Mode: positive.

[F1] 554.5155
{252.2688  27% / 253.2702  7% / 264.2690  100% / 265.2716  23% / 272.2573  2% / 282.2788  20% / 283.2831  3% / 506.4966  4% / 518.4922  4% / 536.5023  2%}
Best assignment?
Likely formula C34H67NO4 ([M+H]+, ion C34H68NO4+). Class: Sphingolipids. Confidence 1.00. Retention time: 11.0 min.
Peaks:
- 518.4922 = C34H64NO2+ loss of 2 H2O
- 282.2788 = C18H36NO+
- 264.2690 = C18H34N+
- 252.2688 = C17H34N+

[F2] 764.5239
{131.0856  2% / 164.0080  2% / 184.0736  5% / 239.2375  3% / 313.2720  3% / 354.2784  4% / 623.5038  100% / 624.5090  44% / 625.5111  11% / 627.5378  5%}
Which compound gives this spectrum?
phosphatidylethanolamine; PE 38:6; C43H74NO8P; [M+H]+. Only the total of carbons and double bonds is known. Retention time: 11.1 min.
Peaks:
- 623.5038 = C41H67O4+

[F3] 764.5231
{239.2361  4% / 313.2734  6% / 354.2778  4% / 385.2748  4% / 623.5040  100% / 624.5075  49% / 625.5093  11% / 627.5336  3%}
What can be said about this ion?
Lipid: PE 38:6 (C43H74NO8P, [M+H]+). Retention time: 11.1 min.
Peaks:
- 623.5040 = C41H67O4+
- 313.2734 = C19H37O3+

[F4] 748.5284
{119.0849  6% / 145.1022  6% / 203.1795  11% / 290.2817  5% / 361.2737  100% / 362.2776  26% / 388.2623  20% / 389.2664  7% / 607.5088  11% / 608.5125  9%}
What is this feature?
Lipid PE O-38:7 (C43H74NO7P, [M+H]+); chains and positions are not fixed. Confidence 0.91. Retention time: 11.1 min.
Peaks:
- 607.5088 = C41H67O3+
- 361.2737 = C23H37O3+
- 203.1795 = C15H23+
- 119.0849 = C9H11+

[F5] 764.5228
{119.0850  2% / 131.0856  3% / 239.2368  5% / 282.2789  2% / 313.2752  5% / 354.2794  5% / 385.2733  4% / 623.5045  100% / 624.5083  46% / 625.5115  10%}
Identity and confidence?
PE 38:6, C43H74NO8P, [M+H]+; phosphatidylethanolamine by its class-specific fragments. Retention time: 11.2 min.
Peaks:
- 623.5045 = C41H67O4+
- 354.2794 = C24H36NO+
- 239.2368 = C16H31O+

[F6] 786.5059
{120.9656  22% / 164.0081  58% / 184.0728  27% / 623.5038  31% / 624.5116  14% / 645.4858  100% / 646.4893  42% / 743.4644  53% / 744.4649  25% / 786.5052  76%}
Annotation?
Composition C43H74NNaO8P+; not identified further. Class: Glycerophospholipids. Confidence 0.98. Retention time: 11.2 min.
Peaks:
- 786.5052 = C43H74NNaO8P+ (precursor)
- 743.4644 = C41H69NaO8P+ loss of C2H5N
- 623.5038 = C41H67O4+
- 164.0081 = C2H8NNaO4P+

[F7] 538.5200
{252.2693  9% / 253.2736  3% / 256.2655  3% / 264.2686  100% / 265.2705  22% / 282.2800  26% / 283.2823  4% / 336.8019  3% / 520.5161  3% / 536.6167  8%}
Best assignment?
Head-group and chain ions give ceramide: Cer 18:1;O2/16:0, C34H67NO3, [M+H]+. Retention time: 11.3 min.
Peaks:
- 282.2800 = C18H36NO+
- 264.2686 = C18H34N+
- 252.2693 = C17H34N+

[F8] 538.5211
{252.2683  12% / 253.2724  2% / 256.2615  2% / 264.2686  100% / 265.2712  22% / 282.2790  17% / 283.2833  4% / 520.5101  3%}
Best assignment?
Cer 18:1;O2/16:0, C34H67NO3, [M+H]+; ceramide by its class-specific fragments. Retention time: 11.3 min.
Peaks:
- 282.2790 = C18H36NO+
- 264.2686 = C18H34N+
- 252.2683 = C17H34N+

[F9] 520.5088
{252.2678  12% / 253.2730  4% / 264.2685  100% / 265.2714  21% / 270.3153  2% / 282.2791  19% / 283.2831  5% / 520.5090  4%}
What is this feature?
Composition C34H66NO2+; not identified further. Class: Sphingolipids. Confidence 1.00. Retention time: 11.4 min.
Peaks:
- 520.5090 = C34H66NO2+ (precursor)
- 282.2791 = C18H36NO+
- 264.2685 = C18H34N+
- 252.2678 = C17H34N+

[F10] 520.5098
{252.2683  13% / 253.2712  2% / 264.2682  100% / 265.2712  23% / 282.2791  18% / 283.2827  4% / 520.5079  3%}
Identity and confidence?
ceramide; Cer 18:1;O2/16:0; C34H67NO3; [M+H-H2O]+. Retention time: 11.4 min.
Peaks:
- 520.5079 = C34H66NO2+ (precursor)
- 282.2791 = C18H36NO+
- 264.2682 = C18H34N+
- 252.2683 = C17H34N+

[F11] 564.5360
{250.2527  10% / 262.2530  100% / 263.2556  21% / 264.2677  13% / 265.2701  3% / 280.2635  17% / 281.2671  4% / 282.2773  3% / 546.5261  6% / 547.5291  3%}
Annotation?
Likely formula C36H69NO3 ([M+H]+, ion C36H70NO3+). Class: Sphingolipids. Confidence 0.99. Retention time: 11.4 min.
Peaks:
- 546.5261 = C36H68NO2+ loss of H2O
- 280.2635 = C18H34NO+
- 264.2677 = C18H34N+
- 262.2530 = C18H32N+
- 250.2527 = C17H32N+

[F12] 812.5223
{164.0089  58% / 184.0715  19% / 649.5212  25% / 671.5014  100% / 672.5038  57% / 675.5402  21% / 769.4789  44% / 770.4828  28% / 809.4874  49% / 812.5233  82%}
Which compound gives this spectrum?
Composition C45H76NNaO8P+; not identified further. Class: Glycerophospholipids. Confidence 0.94. Retention time: 11.5 min.
Peaks:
- 812.5233 = C45H76NNaO8P+ (precursor)
- 770.4828 = C43H72NaO8P+•
- 769.4789 = C43H71NaO8P+ loss of C2H5N
- 164.0089 = C2H8NNaO4P+

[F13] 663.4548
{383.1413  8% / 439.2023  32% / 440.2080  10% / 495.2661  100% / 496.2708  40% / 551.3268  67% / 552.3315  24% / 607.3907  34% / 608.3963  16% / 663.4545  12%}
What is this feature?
Putatively Tris(2,4-di-tert-butylphenyl)phosphate (C42H63O4P, [M+H]+): C(C)(C)(C)c1ccc(OP(=O)(Oc2ccc(C(C)(C)C)cc2C(C)(C)C)Oc2ccc(C(C)(C)C)cc2C(C)(C)C)c(C(C)(C)C)c1. (Organic phosphoric acids and derivatives). Retention time: 11.8 min.
Peaks:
- 663.4545 = C42H64O4P+ (precursor)
- 607.3907 = C38H56O4P+ loss of C4H8
- 551.3268 = C34H48O4P+
- 495.2661 = C30H40O4P+
- 439.2023 = C26H32O4P+
- 383.1413 = C22H24O4P+

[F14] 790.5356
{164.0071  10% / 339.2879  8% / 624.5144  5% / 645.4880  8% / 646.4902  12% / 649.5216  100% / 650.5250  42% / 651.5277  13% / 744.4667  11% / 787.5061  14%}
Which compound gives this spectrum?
Fragments are those of a phosphatidylethanolamine. Mass fits PE 40:7, C45H76NO8P, as [M+H]+. Retention time: 11.9 min.
Peaks:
- 645.4880 = C43H65O4+
- 624.5144 = C44H66NO+
- 339.2879 = C21H39O3+

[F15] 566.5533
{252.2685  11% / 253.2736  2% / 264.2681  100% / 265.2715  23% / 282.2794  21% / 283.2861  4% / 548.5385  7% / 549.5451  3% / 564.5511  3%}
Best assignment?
Lipid: Cer 18:1;O2/18:0 (C36H71NO3, [M+H]+). Retention time: 12.1 min.
Peaks:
- 548.5385 = C36H70NO2+ loss of H2O
- 282.2794 = C18H36NO+
- 264.2681 = C18H34N+
- 252.2685 = C17H34N+

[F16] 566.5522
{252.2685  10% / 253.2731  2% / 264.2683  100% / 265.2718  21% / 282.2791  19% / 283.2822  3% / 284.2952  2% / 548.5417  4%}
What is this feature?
[M+H]+ of Cer 18:1;O2/18:0, C36H71NO3 (rule-based lipid annotation). Retention time: 12.1 min.
Peaks:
- 548.5417 = C36H70NO2+ loss of H2O
- 282.2791 = C18H36NO+
- 264.2683 = C18H34N+
- 252.2685 = C17H34N+

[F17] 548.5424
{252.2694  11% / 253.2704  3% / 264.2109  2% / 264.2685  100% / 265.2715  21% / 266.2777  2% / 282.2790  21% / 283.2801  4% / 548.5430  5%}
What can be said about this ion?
Cer 18:1;O2/18:0, C36H71NO3, [M+H-H2O]+; ceramide by its class-specific fragments. Retention time: 12.1 min.
Peaks:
- 548.5430 = C36H70NO2+ (precursor)
- 282.2790 = C18H36NO+
- 264.2685 = C18H34N+
- 252.2694 = C17H34N+

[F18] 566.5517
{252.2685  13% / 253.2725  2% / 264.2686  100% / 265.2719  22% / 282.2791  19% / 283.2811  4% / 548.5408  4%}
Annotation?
[M+H]+ of Cer 18:1;O2/18:0, C36H71NO3 (rule-based lipid annotation). Retention time: 12.1 min.
Peaks:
- 282.2791 = C18H36NO+
- 264.2686 = C18H34N+
- 252.2685 = C17H34N+

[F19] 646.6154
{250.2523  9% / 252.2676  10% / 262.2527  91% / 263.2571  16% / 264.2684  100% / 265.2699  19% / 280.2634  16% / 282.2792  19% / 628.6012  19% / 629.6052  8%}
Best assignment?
ceramide; Cer 42:3;O2; C42H79NO3; [M+H]+. Retention time: 13.1 min.
Peaks:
- 628.6012 = C42H78NO2+ loss of H2O
- 282.2792 = C18H36NO+
- 280.2634 = C18H34NO+
- 264.2684 = C18H34N+
- 262.2527 = C18H32N+
- 252.2676 = C17H34N+
- 250.2523 = C17H32N+

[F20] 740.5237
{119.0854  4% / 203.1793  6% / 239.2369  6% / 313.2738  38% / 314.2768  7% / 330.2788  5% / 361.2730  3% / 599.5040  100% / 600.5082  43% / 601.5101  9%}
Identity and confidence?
PE 36:4, C41H74NO8P, [M+H]+; phosphatidylethanolamine by its class-specific fragments. Retention time: 13.1 min.
Peaks:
- 599.5040 = C39H67O4+
- 330.2788 = C22H36NO+
- 313.2738 = C19H37O3+
- 239.2369 = C16H31O+
- 203.1793 = C15H23+

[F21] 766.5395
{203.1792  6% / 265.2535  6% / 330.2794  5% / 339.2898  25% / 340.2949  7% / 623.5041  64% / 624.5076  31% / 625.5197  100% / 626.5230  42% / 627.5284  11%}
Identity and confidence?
Level 3: PE 38:5 | C43H76NO8P | [M+H]+. Retention time: 13.2 min.
Peaks:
- 625.5197 = C41H69O4+
- 623.5041 = C41H67O4+
- 339.2898 = C21H39O3+
- 330.2794 = C22H36NO+
- 203.1792 = C15H23+

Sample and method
Source given for the study: food metagenome
Acquired on: maXis
Method: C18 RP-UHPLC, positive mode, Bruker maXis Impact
Material: pinky mice (head)
Food type: Mouse
Setting: food
Extract: ethanol
Title: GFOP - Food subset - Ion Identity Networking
